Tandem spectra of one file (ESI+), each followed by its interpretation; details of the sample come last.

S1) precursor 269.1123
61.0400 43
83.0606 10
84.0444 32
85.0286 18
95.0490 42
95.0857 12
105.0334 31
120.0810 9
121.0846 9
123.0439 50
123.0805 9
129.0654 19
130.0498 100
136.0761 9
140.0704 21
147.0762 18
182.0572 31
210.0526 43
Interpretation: C12H17N2O5+; most likely C12H16N2O5 as [M+H]+. No structure assigned. Confidence 0.95. It comes off at 1.3 min.
Peak formulas, by exact mass: 83.0606 = C4H7N2+; 84.0444 = C4H6NO+; 85.0286 = C4H5O2+; 95.0490 = C6H7O+; 95.0857 = C7H11+; 105.0334 = C7H5O+; 120.0810 = C8H10N+; 123.0439 = C7H7O2+; 123.0805 = C8H11O+; 129.0654 = C5H9N2O2+; 130.0498 = C5H8NO3+; 136.0761 = C8H10NO+; 140.0704 = C7H10NO2+; 147.0762 = C5H11N2O3+; 182.0572 = C9H10O4+•; 210.0526 = C10H10O5+•

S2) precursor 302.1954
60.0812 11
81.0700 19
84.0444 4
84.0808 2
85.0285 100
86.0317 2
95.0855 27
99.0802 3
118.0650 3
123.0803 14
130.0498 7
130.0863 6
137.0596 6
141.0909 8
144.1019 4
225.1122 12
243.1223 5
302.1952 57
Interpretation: [M+H]+ of CAR 8:1;O, C15H27NO5 (rule-based lipid annotation). It comes off at 1.3 min.
Peak formulas, by exact mass: 60.0812 = C3H10N+; 81.0700 = C6H9+; 85.0285 = C4H5O2+; 95.0855 = C7H11+; 123.0803 = C8H11O+; 130.0498 = C5H8NO3+; 130.0863 = C6H12NO2+; 137.0596 = C8H9O2+; 141.0909 = C8H13O2+; 225.1122 = C12H17O4+ (C3H11NO lost); 243.1223 = C12H19O5+ (C3H9N lost); 302.1952 = C15H28NO5+ (precursor)

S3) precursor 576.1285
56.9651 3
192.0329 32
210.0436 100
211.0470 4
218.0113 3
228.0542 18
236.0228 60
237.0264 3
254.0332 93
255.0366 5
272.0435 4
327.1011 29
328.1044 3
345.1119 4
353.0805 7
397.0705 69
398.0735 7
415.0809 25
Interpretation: Unknown. It comes off at 1.3 min.

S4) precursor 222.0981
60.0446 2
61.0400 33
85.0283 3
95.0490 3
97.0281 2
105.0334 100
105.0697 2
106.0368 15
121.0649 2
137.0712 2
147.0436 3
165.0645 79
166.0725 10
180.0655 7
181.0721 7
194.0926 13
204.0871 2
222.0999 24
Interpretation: Ion formula C9H12N5O2+; adduct and structure open. Confidence 0.93. It comes off at 1.3 min.
Peak formulas, by exact mass: 165.0645 = C6H7N5O+•; 166.0725 = C6H8N5O+ (C3H4O lost); 181.0721 = C7H9N4O2+ (C2H3N lost); 222.0999 = C9H12N5O2+ (precursor)

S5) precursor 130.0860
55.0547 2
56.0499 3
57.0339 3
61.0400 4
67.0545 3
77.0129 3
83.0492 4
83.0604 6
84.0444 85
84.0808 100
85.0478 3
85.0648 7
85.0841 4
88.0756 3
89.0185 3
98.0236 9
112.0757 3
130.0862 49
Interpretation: C6H12NO2+; most likely C6H11NO2 as [M+H]+. No structure assigned. Confidence 0.76. It comes off at 1.4 min.
Peak formulas, by exact mass: 84.0444 = C4H6NO+ (C2H6O lost); 84.0808 = C5H10N+ (CH2O2 lost); 85.0648 = C5H9O+ (CH3NO lost); 130.0862 = C6H12NO2+ (precursor)

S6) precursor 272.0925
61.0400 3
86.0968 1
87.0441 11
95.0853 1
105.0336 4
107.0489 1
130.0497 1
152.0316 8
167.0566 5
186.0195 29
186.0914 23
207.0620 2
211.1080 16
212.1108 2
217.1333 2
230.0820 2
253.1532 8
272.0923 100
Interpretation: C10H19NNaO4S+; most likely C10H19NO4S as [M+Na]+. No structure assigned. Confidence 0.90. It comes off at 1.4 min.
Possible structures for C10H19NO4S [M+Na]+ (probability): N-acetylfelinine*, CC(=O)NC(CSC(C)(C)CCO)C(=O)O 35%; CCCCC(O)SCC(NC(C)=O)C(=O)O (in silico) 4%; other 61%
Peak formulas, by exact mass: 86.0968 = C5H12N+; 87.0441 = C4H7O2+; 95.0853 = C7H11+; 105.0336 = C7H5O+; 107.0489 = C7H7O+; 130.0497 = C5H8NO3+; 152.0316 = C5H7NNaO3+; 186.0195 = C5H9NNaO3S+ (C5H10O lost); 186.0914 = C7H17NNaOS+ (C3H2O3 lost); 230.0820 = C8H17NNaO3S+ (C2H2O lost); 272.0923 = C10H19NNaO4S+ (precursor)

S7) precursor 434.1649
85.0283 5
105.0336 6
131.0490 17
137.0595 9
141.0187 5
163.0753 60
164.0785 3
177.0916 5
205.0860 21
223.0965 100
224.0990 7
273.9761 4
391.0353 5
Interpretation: C18H28NO11+; most likely C18H24O11 as [M+NH4]+. No structure assigned. Confidence 0.99. It comes off at 1.4 min.
Peak formulas, by exact mass: 85.0283 = C4H5O2+; 105.0336 = C7H5O+; 131.0490 = C9H7O+; 137.0595 = C8H9O2+; 141.0187 = C6H5O4+; 163.0753 = C10H11O2+; 177.0916 = C11H13O2+; 205.0860 = C12H13O3+; 223.0965 = C12H15O4+

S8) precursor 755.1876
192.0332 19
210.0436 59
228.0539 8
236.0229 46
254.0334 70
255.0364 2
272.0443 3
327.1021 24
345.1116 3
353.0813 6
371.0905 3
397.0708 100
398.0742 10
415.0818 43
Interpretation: Not annotated. It comes off at 1.4 min.

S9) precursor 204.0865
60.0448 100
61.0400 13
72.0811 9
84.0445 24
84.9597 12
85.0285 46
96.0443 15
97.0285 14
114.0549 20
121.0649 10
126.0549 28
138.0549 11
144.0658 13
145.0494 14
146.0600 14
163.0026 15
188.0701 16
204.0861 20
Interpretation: Ion formula C8H14NO5+; adduct and structure open. Confidence 0.99. It comes off at 1.4 min.
Peak formulas, by exact mass: 60.0448 = C2H6NO+; 72.0811 = C4H10N+; 84.0445 = C4H6NO+; 85.0285 = C4H5O2+; 96.0443 = C5H6NO+; 97.0285 = C5H5O2+; 114.0549 = C5H8NO2+ (C3H6O3 lost); 126.0549 = C6H8NO2+ (C2H6O3 lost); 138.0549 = C7H8NO2+ (CH6O3 lost); 144.0658 = C6H10NO3+ (C2H4O2 lost); 145.0494 = C6H9O4+ (C2H5NO lost); 204.0861 = C8H14NO5+ (precursor)

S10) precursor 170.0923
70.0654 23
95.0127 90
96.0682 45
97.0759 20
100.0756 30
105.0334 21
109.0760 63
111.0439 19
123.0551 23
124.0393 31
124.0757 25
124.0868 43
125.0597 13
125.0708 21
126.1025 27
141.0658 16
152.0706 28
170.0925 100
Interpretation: C7H12N3O2+; most likely C7H11N3O2 as [M+H]+. No structure assigned. Confidence 0.96. It comes off at 1.4 min.
Possible structures for C7H11N3O2 [M+H]+ (probability): 3-methylhistidine, Cn1cncc1CC(N)C(=O)O 43%; 1-Methyl-L-histidine, Cn1cnc(CC(N)C(=O)O)c1 11%; other 46%
Peak formulas, by exact mass: 70.0654 = C4H8N+; 95.0127 = C5H3O2+ (C2H9N3 lost); 97.0759 = C5H9N2+ (C2H3NO2 lost); 100.0756 = C5H10NO+ (C2H2N2O lost); 109.0760 = C6H9N2+ (CH3NO2 lost); 111.0439 = C6H7O2+ (CH5N3 lost); 123.0551 = C6H7N2O+ (CH5NO lost); 124.0393 = C6H6NO2+ (CH6N2 lost); 124.0868 = C6H10N3+ (CH2O2 lost); 125.0708 = C6H9N2O+ (CH3NO lost); 126.1025 = C6H12N3+ (CO2 lost); 141.0658 = C6H9N2O2+ (CH3N lost); 170.0925 = C7H12N3O2+ (precursor)

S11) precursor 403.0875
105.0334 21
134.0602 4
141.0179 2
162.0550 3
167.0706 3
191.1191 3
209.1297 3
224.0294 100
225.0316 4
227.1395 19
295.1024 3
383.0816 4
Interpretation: No annotation. It comes off at 1.4 min.

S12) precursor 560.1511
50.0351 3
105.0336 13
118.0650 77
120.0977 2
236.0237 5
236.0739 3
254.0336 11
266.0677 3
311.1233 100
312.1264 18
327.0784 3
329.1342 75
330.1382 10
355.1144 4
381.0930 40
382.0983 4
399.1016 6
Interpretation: Unknown. It comes off at 1.4 min.

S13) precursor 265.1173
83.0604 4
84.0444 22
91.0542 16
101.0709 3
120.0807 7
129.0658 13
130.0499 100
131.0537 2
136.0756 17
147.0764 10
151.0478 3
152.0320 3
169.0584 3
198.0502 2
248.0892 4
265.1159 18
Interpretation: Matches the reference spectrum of Phenylacetylglutamine. Formula C13H16N2O4, ion [M+H]+, structure OC(=O)C(CCC(N)=O)NC(=O)Cc1ccccc1. It comes off at 1.4 min.
Peak formulas, by exact mass: 83.0604 = C4H7N2+; 84.0444 = C4H6NO+; 91.0542 = C7H7+ benzyl/tropylium; 101.0709 = C4H9N2O+; 129.0658 = C5H9N2O2+; 130.0499 = C5H8NO3+; 136.0756 = C8H10NO+; 147.0764 = C5H11N2O3+; 265.1159 = C13H17N2O4+ (precursor)

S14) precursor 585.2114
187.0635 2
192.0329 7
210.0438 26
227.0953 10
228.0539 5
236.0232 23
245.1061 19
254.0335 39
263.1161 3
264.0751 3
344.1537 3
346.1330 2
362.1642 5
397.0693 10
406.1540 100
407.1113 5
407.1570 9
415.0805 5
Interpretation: No annotation. It comes off at 1.4 min.

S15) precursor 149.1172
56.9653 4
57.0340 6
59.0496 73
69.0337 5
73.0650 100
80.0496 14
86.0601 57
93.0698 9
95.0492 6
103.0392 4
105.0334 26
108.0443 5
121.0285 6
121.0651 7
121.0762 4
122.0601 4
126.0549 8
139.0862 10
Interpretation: C7H17O3+; most likely C7H16O3 as [M+H]+. No structure assigned. Class: Organooxygen compounds. Confidence 0.96. It comes off at 1.4 min.
Peak formulas, by exact mass: 57.0340 = C3H5O+ (C4H12O2 lost); 59.0496 = C3H7O+ (C4H10O2 lost); 69.0337 = C4H5O+ (C3H12O2 lost); 73.0650 = C4H9O+ (C3H8O2 lost)

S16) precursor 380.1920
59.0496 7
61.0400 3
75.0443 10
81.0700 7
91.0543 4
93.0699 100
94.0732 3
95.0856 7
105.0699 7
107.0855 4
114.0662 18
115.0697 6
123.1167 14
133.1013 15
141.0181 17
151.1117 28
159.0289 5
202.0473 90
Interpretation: C16H30NO9+; most likely C16H26O9 as [M+NH4]+. No structure assigned. Confidence 0.94. It comes off at 1.5 min.
Peak formulas, by exact mass: 59.0496 = C3H7O+; 75.0443 = C3H7O2+; 81.0700 = C6H9+; 93.0699 = C7H9+; 95.0856 = C7H11+; 105.0699 = C8H9+; 107.0855 = C8H11+; 123.1167 = C9H15+; 133.1013 = C10H13+; 141.0181 = C6H5O4+; 151.1117 = C10H15O+; 159.0289 = C6H7O5+; 202.0473 = C8H10O6+•

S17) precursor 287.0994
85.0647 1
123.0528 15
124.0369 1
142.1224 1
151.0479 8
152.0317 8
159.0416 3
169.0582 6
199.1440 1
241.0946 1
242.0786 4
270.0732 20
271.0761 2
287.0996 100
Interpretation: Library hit: Phenylacetylglutamine; C13H16N2O4; [M+Na]+; c1ccc(CC(=O)NC(CCC(N)=O)C(=O)O)cc1. It comes off at 1.5 min.
Peak formulas, by exact mass: 123.0528 = C4H8N2NaO+; 151.0479 = C5H8N2NaO2+; 152.0317 = C5H7NNaO3+; 169.0582 = C5H10N2NaO3+; 270.0732 = C13H13NNaO4+ (NH3 lost); 287.0996 = C13H16N2NaO4+ (precursor)

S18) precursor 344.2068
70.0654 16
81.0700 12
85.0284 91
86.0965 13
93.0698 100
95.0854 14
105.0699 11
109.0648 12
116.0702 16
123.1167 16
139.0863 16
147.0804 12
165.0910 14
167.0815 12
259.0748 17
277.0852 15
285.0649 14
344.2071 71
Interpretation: [M+H]+ of CAR 10:2;O2, C17H29NO6 (rule-based lipid annotation). It comes off at 1.5 min.
Peak formulas, by exact mass: 70.0654 = C4H8N+; 81.0700 = C6H9+; 85.0284 = C4H5O2+; 86.0965 = C5H12N+; 93.0698 = C7H9+; 95.0854 = C7H11+; 105.0699 = C8H9+; 109.0648 = C7H9O+; 116.0702 = C5H10NO2+; 123.1167 = C9H15+; 147.0804 = C10H11O+; 165.0910 = C10H13O2+; 344.2071 = C17H30NO6+ (precursor)

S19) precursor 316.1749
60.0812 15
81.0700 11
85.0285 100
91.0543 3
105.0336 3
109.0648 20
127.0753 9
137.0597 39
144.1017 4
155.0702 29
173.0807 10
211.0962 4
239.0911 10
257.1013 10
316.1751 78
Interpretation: CAR 8:2;O2, C15H25NO6, [M+H]+; acylcarnitine by its class-specific fragments. It comes off at 1.5 min.
Peak formulas, by exact mass: 60.0812 = C3H10N+; 81.0700 = C6H9+; 85.0285 = C4H5O2+; 109.0648 = C7H9O+; 127.0753 = C7H11O2+; 137.0597 = C8H9O2+; 144.1017 = C7H14NO2+; 155.0702 = C8H11O3+; 173.0807 = C8H13O4+; 211.0962 = C11H15O4+; 239.0911 = C12H15O5+ (C3H11NO lost); 257.1013 = C12H17O6+ (C3H9N lost); 316.1751 = C15H26NO6+ (precursor)

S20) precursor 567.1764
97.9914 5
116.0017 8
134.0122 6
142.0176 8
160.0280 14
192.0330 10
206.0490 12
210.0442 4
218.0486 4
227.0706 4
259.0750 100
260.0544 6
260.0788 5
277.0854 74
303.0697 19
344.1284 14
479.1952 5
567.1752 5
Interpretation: Unknown. It comes off at 1.5 min.

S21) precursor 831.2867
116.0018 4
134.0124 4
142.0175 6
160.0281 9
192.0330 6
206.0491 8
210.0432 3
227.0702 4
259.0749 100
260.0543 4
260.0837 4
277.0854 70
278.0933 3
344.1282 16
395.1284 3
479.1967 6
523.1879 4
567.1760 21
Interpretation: Unknown. It comes off at 1.5 min.

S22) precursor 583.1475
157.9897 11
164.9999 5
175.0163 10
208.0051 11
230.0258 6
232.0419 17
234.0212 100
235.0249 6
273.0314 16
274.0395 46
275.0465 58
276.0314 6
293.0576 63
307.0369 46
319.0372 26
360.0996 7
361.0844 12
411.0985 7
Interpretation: Not annotated. It comes off at 1.5 min.

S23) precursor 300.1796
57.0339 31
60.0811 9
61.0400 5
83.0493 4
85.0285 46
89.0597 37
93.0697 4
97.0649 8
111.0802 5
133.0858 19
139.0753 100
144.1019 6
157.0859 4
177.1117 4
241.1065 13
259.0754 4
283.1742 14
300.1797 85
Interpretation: Fragments are those of a acylcarnitine. Mass fits CAR 8:2;O, C15H25NO5, as [M+H]+. It comes off at 1.6 min.
Peak formulas, by exact mass: 57.0339 = C3H5O+; 60.0811 = C3H10N+; 85.0285 = C4H5O2+; 89.0597 = C4H9O2+; 93.0697 = C7H9+; 97.0649 = C6H9O+; 111.0802 = C7H11O+; 133.0858 = C6H13O3+; 139.0753 = C8H11O2+; 144.1019 = C7H14NO2+; 157.0859 = C8H13O3+; 177.1117 = C8H17O4+; 241.1065 = C12H17O5+ (C3H9N lost); 300.1797 = C15H26NO5+ (precursor)

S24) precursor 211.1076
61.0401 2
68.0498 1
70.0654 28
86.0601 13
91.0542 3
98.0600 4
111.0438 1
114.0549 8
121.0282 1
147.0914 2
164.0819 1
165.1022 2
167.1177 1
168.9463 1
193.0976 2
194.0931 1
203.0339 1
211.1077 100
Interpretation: Ion formula C10H15N2O3+; adduct and structure open. Confidence 1.00. It comes off at 1.6 min.
Possible structures for C10H14N2O3 [M+H]+ (probability): Cyclic-Pro-hyp, O=C1C2CC(O)CN2C(=O)C2CCCN12 28%; Pelopurin A, O=C1C2CCCN2C(=O)C2(O)CCCN12 4%; O=C1C2C(O)CCN2C(=O)C2CCCN12 (in silico) 4%; other 64%
Peak formulas, by exact mass: 70.0654 = C4H8N+; 86.0601 = C4H8NO+; 91.0542 = C7H7+; 98.0600 = C5H8NO+; 114.0549 = C5H8NO2+ (C5H7NO lost); 147.0914 = C9H11N2+ (CH2O2 + H2O lost); 165.1022 = C9H13N2O+ (CH2O2 lost); 193.0976 = C10H13N2O2+ (H2O lost); 211.1077 = C10H15N2O3+ (precursor)

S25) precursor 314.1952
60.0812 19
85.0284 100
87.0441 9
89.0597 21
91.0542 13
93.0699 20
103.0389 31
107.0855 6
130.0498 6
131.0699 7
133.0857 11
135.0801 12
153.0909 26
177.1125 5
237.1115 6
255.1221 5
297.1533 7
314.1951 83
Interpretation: Fragments are those of a acylcarnitine. Mass fits CAR 9:2;O, C16H27NO5, as [M+H]+. Only the carbons, unsaturation and extra oxygens of the chain are known. It comes off at 1.6 min.
Peak formulas, by exact mass: 60.0812 = C3H10N+; 85.0284 = C4H5O2+; 87.0441 = C4H7O2+; 89.0597 = C4H9O2+; 91.0542 = C7H7+; 93.0699 = C7H9+; 103.0389 = C4H7O3+; 107.0855 = C8H11+; 130.0498 = C5H8NO3+; 131.0699 = C6H11O3+; 133.0857 = C6H13O3+; 135.0801 = C9H11O+; 153.0909 = C9H13O2+; 177.1125 = C8H17O4+; 237.1115 = C13H17O4+ (C3H11NO lost); 255.1221 = C13H19O5+ (C3H9N lost); 314.1951 = C16H28NO5+ (precursor)

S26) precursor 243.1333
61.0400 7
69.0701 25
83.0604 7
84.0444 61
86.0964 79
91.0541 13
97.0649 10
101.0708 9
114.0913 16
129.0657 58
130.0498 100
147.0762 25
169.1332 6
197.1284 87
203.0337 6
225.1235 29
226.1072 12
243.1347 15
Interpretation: Ion formula C11H19N2O4+; adduct and structure open. Confidence 1.00. It comes off at 1.6 min.
Peak formulas, by exact mass: 69.0701 = C5H9+; 83.0604 = C4H7N2+; 84.0444 = C4H6NO+; 86.0964 = C5H12N+; 91.0541 = C7H7+; 97.0649 = C6H9O+; 101.0708 = C4H9N2O+; 114.0913 = C6H12NO+; 129.0657 = C5H9N2O2+; 130.0498 = C5H8NO3+; 147.0762 = C5H11N2O3+ (C6H8O lost); 169.1332 = C9H17N2O+ (C2H2O3 lost); 197.1284 = C10H17N2O2+ (CH2O2 lost); 225.1235 = C11H17N2O3+ (H2O lost); 226.1072 = C11H16NO4+ (NH3 lost); 243.1347 = C11H19N2O4+ (precursor)

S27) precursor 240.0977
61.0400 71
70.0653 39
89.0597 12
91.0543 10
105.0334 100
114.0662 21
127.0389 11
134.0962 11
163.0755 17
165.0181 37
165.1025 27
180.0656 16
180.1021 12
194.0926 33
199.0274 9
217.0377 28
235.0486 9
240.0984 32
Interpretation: Ion formula C10H14N3O4+; adduct and structure open. Confidence 0.99. It comes off at 1.6 min.
Peak formulas, by exact mass: 70.0653 = C4H8N+; 89.0597 = C4H9O2+; 91.0543 = C7H7+; 105.0334 = C7H5O+; 114.0662 = C4H8N3O+; 127.0389 = C6H7O3+; 134.0962 = C9H12N+; 165.0181 = C8H5O4+ (C2H9N3 lost); 165.1025 = C9H13N2O+ (CHNO3 lost); 180.0656 = C9H10NO3+ (CH4N2O lost); 194.0926 = C9H12N3O2+ (CH2O2 lost); 240.0984 = C10H14N3O4+ (precursor)

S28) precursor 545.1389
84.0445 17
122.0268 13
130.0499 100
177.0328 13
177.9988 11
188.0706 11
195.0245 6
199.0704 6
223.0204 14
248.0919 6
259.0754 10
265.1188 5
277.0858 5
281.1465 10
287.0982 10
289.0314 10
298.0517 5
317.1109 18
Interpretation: C21H29N4O9S2+; most likely C21H28N4O9S2 as [M+H]+. No structure assigned. Confidence 0.96. It comes off at 1.7 min.
Possible structures for C21H28N4O9S2 [M+H]+ (probability): NC(CSSCC(NC(=O)CCC(NC(=O)Cc1ccccc1)C(=O)O)C(=O)NCC(=O)O)C(=O)O (in silico) 20%; other 80%
Peak formulas, by exact mass: 84.0445 = C4H6NO+; 122.0268 = C3H8NO2S+; 130.0499 = C5H8NO3+; 188.0706 = C11H10NO2+; 195.0245 = C4H7N2O7+; 199.0704 = C8H11N2O4+; 248.0919 = C13H14NO4+; 265.1188 = C13H17N2O4+; 298.0517 = C8H16N3O5S2+

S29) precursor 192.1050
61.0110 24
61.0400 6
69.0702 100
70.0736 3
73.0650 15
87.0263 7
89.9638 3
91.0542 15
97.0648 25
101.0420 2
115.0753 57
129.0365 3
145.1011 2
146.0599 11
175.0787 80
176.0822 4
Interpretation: Ion formula C8H18NO2S+; adduct and structure open. Confidence 1.00. It comes off at 1.7 min.
Peak formulas, by exact mass: 61.0110 = C2H5S+; 69.0702 = C5H9+; 73.0650 = C4H9O+; 87.0263 = C4H7S+; 91.0542 = C7H7+; 97.0648 = C6H9O+ (C2H9NOS lost); 115.0753 = C6H11O2+ (C2H7NS lost); 175.0787 = C8H15O2S+ (NH3 lost)

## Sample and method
Source: Homo sapiens
MS platform: Q Exactive
Method: C18 RP-UHPLC, positive mode, Q Exactive
Clinical group: type 1 diabetes, overweight
Material: urine
Data set: IIN - Seed Urine Data
